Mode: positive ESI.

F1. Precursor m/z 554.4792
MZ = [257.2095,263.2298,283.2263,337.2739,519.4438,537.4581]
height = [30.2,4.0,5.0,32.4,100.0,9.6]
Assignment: Head-group and chain ions give diacylglycerol: DG 12:0_18:2, C33H60O5, [M+NH4]+. Observed at 384 s.
Peak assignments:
  337.2739 C21H37O3+
  283.2263 C17H31O3+
  257.2095 C15H29O3+

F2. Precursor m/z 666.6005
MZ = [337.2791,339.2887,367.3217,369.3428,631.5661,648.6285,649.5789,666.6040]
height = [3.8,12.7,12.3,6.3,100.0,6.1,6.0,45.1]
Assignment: C41H80NO5+; most likely C41H76O5 as [M+NH4]+. No structure assigned. Class: Glycerolipids. Confidence 0.99. Observed at 511 s.
Peak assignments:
  666.6040 C41H80NO5+ precursor
  649.5789 C41H77O5+
  631.5661 C41H75O4+
  367.3217 C23H43O3+
  339.2887 C21H39O3+

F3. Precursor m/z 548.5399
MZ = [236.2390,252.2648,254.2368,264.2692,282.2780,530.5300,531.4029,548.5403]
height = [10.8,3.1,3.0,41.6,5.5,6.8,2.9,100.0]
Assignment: [M+H-H2O]+ of Cer 18:1;O2/18:0, C36H71NO3 (rule-based lipid annotation). Observed at 446 s.
Peak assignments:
  548.5403 C36H70NO2+ precursor
  530.5300 C36H68NO+
  282.2780 C18H36NO+
  264.2692 C18H34N+

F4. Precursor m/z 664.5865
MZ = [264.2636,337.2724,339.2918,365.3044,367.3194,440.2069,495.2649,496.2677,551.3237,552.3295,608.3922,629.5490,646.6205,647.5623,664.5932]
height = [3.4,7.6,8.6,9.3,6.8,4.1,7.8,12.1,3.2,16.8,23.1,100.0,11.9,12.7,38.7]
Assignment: C41H78NO5+; most likely C41H74O5 as [M+NH4]+. No structure assigned. Class: Glycerolipids. Confidence 0.99. Observed at 490 s.
Peak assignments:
  664.5932 C41H78NO5+ precursor
  647.5623 C41H75O5+
  629.5490 C41H73O4+
  367.3194 C23H43O3+
  365.3044 C23H41O3+
  337.2724 C21H37O3+

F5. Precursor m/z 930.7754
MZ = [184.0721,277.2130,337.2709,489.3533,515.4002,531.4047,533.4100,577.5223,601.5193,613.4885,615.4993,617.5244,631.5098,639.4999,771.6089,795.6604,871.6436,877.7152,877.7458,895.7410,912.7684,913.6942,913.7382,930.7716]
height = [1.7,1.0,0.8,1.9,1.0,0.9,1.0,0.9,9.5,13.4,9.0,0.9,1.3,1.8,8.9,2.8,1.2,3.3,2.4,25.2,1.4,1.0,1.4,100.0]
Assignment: Ion formula C57H104NO8+; adduct and structure open. Confidence 0.94. Observed at 513 s.
Peak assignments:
  930.7716 C57H104NO8+ precursor
  912.7684 C57H102NO7+
  895.7410 C57H99O7+
  877.7458 C54H101O8+
  795.6604 C47H89NO8+•
  771.6089 C48H83O7+
  615.4993 C39H67O5+
  601.5193 C39H69O4+
  489.3533 C37H45+

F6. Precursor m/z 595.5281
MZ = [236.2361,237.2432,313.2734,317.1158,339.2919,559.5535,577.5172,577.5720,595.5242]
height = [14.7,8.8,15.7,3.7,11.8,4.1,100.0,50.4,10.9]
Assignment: C37H71O5+; most likely C37H70O5 as [M+H]+. No structure assigned. Confidence 1.00. Observed at 481 s.
Peak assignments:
  595.5242 C37H71O5+ precursor
  577.5172 C37H69O4+
  313.2734 C19H37O3+

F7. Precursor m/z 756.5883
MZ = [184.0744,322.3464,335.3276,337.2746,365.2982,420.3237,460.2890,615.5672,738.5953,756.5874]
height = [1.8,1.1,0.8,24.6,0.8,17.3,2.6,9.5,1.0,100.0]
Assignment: Ion formula C43H83NO7P+; adduct and structure open. Confidence 1.00. Observed at 472 s.
Peak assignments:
  756.5874 C43H83NO7P+ precursor
  615.5672 C41H75O3+
  420.3237 C22H47NO4P+
  337.2746 C21H37O3+
  322.3464 C22H44N+

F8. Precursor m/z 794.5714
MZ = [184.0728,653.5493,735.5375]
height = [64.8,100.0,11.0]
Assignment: Ion formula C45H81NO8P+; adduct and structure open. Class: Glycerophospholipids. Confidence 0.98. Observed at 433 s.
Peak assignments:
  653.5493 C43H73O4+
  184.0728 C5H15NO4P+

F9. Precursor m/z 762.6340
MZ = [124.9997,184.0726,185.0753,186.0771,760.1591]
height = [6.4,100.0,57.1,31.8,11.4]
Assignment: Lipid: PC O-35:0 (C43H88NO7P, [M+H]+). Observed at 400 s.
Peak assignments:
  184.0726 C5H15NO4P+
  124.9997 C2H6O4P+

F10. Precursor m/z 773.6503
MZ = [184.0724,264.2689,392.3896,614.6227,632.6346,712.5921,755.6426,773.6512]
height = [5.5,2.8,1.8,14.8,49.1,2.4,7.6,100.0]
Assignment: Ion formula C44H90N2O6P+; adduct and structure open. Class: Organic phosphoric acids and derivatives. Confidence 1.00. Observed at 498 s.
Peak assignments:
  773.6512 C44H90N2O6P+ precursor
  755.6426 C44H88N2O5P+
  632.6346 C42H82NO2+
  614.6227 C42H80NO+
  264.2689 C18H34N+
  184.0724 C5H15NO4P+

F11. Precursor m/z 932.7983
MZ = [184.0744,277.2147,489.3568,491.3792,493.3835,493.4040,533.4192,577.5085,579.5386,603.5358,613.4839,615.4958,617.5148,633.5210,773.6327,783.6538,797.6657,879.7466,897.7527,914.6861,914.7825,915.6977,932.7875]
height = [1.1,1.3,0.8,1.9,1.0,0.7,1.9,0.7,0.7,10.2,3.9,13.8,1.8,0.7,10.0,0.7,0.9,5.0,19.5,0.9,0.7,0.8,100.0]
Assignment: Ion formula probably C57H106NO8+. Observed at 531 s.
Peak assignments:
  932.7875 C57H106NO8+ precursor
  897.7527 C57H101O7+
  879.7466 C57H99O6+
  617.5148 C39H69O5+
  615.4958 C39H67O5+
  603.5358 C39H71O4+
  533.4192 C33H57O5+
  493.3835 C37H49+
  489.3568 C30H49O5+
  277.2147 C18H29O2+

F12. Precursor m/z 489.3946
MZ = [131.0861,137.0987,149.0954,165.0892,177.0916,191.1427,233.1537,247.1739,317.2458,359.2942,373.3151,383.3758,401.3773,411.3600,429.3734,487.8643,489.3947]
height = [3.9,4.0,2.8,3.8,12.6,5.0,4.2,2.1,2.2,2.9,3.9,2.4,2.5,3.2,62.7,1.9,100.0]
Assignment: Ion formula C31H53O4+; adduct and structure open. Confidence 0.98. Observed at 339 s.
Peak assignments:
  489.3947 C31H53O4+ precursor
  429.3734 C29H49O2+
  411.3600 C29H47O+
  401.3773 C28H49O+
  359.2942 C24H39O2+
  233.1537 C15H21O2+
  191.1427 C13H19O+
  177.0916 C11H13O2+
  149.0954 C10H13O+
  131.0861 C10H11+

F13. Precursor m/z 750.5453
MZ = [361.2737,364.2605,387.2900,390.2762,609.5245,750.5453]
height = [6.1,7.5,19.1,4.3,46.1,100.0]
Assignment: C43H77NO7P+; most likely C43H76NO7P as [M+H]+. No structure assigned. Confidence 0.99. Observed at 400 s.
Peak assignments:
  750.5453 C43H77NO7P+ precursor
  609.5245 C41H69O3+
  390.2762 C20H41NO4P+
  387.2900 C25H39O3+
  364.2605 C18H39NO4P+
  361.2737 C23H37O3+

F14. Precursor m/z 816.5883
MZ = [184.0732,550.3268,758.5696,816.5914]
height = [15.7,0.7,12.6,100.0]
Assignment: C48H83NO7P+; most likely C48H82NO7P as [M+H]+. No structure assigned. Confidence 0.95. Observed at 391 s.
Peak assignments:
  816.5914 C48H83NO7P+ precursor
  550.3268 C30H49NO6P+
  184.0732 C5H15NO4P+

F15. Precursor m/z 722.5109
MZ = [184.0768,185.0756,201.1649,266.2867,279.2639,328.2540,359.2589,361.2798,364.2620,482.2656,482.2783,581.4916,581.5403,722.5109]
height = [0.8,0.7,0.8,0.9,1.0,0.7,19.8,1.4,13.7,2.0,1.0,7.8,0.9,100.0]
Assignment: C41H73NO7P+; most likely C41H72NO7P as [M+H]+. No structure assigned. Confidence 0.99. Observed at 379 s.
Peak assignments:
  722.5109 C41H73NO7P+ precursor
  581.4916 C39H65O3+
  482.2656 C25H41NO6P+
  359.2589 C23H35O3+

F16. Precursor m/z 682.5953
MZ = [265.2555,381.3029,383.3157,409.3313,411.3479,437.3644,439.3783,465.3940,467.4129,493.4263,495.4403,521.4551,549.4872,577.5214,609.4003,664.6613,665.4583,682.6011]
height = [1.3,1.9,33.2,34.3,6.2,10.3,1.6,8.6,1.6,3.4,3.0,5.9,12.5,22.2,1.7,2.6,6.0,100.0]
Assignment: Ion formula C41H80NO6+; adduct and structure open. Confidence 0.99. Observed at 527 s.
Peak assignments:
  682.6011 C41H80NO6+ precursor
  577.5214 C40H67NO+•
  549.4872 C35H65O4+
  521.4551 C33H61O4+
  495.4403 C31H59O4+
  493.4263 C31H57O4+
  465.3940 C29H53O4+
  439.3783 C27H51O4+
  411.3479 C25H47O4+
  409.3313 C25H45O4+
  383.3157 C23H43O4+

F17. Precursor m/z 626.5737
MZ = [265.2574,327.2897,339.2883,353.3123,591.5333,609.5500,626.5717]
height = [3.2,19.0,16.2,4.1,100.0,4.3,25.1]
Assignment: C38H76NO5+; most likely C38H72O5 as [M+NH4]+. No structure assigned. Class: Glycerolipids. Confidence 0.99. Observed at 489 s.
Peak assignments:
  626.5717 C38H76NO5+ precursor
  591.5333 C38H71O4+
  339.2883 C21H39O3+
  327.2897 C20H39O3+

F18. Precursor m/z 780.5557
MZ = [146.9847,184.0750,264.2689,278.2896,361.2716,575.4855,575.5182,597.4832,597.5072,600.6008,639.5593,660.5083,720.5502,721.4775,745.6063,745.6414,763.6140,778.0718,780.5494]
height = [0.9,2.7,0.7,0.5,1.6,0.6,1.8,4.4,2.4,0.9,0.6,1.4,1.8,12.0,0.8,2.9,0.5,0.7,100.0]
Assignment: Lipid PC 36:5 (C44H78NO8P, [M+H]+); chains and positions are not fixed. Confidence 0.93. Observed at 482 s.
Peak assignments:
  780.5494 C44H79NO8P+ precursor
  721.4775 C41H70O8P+
  660.5083 C40H71NO4P+
  597.4832 C32H70O7P+
  361.2716 C23H37O3+
  264.2689 C18H34N+
  184.0750 C12H10NO+
  146.9847 C4H4O4P+

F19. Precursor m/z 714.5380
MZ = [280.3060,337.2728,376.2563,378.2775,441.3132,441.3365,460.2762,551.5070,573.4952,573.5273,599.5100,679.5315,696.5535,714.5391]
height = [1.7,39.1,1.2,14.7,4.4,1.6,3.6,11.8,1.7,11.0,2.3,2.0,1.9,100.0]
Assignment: Ion formula C40H77NO7P+; adduct and structure open. Confidence 0.99. Observed at 422 s.
Peak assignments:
  714.5391 C40H77NO7P+ precursor
  551.5070 C38H65NO+•
  441.3132 C25H46O4P+
  337.2728 C21H37O3+

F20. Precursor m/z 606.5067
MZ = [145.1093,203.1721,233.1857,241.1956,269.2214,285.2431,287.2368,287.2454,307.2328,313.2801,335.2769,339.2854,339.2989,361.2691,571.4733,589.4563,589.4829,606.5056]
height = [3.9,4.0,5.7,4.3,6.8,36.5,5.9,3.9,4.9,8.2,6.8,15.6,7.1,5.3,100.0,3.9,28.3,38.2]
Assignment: Ion formula probably C37H68NO5+. Observed at 420 s.
Peak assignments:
  606.5056 C37H68NO5+ precursor
  589.4829 C37H65O5+
  571.4733 C37H63O4+
  335.2769 C18H39O5+
  287.2368 C20H31O+
  285.2431 C17H33O3+
  241.1956 C18H25+

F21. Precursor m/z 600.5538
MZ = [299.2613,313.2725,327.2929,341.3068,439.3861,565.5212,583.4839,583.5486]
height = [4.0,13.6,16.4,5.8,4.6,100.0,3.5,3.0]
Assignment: Ion formula probably C36H74NO5+. Observed at 489 s.
Peak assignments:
  565.5212 C36H69O4+
  327.2929 C23H37N+•
  313.2725 C19H37O3+

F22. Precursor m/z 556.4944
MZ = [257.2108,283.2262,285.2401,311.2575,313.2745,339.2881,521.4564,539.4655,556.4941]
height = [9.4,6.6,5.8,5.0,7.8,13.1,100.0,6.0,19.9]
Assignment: C33H66NO5+; most likely C33H62O5 as [M+NH4]+. No structure assigned. Class: Glycerolipids. Confidence 1.00. Observed at 412 s.
Peak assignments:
  556.4941 C33H66NO5+ precursor
  539.4655 C33H63O5+
  521.4564 C33H61O4+
  339.2881 C21H39O3+
  313.2745 C19H37O3+
  311.2575 C19H35O3+
  283.2262 C17H31O3+
  257.2108 C15H29O3+

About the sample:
Method: reversed-phase LC-MS QTOF positive mode
Run type: pooled QC
Data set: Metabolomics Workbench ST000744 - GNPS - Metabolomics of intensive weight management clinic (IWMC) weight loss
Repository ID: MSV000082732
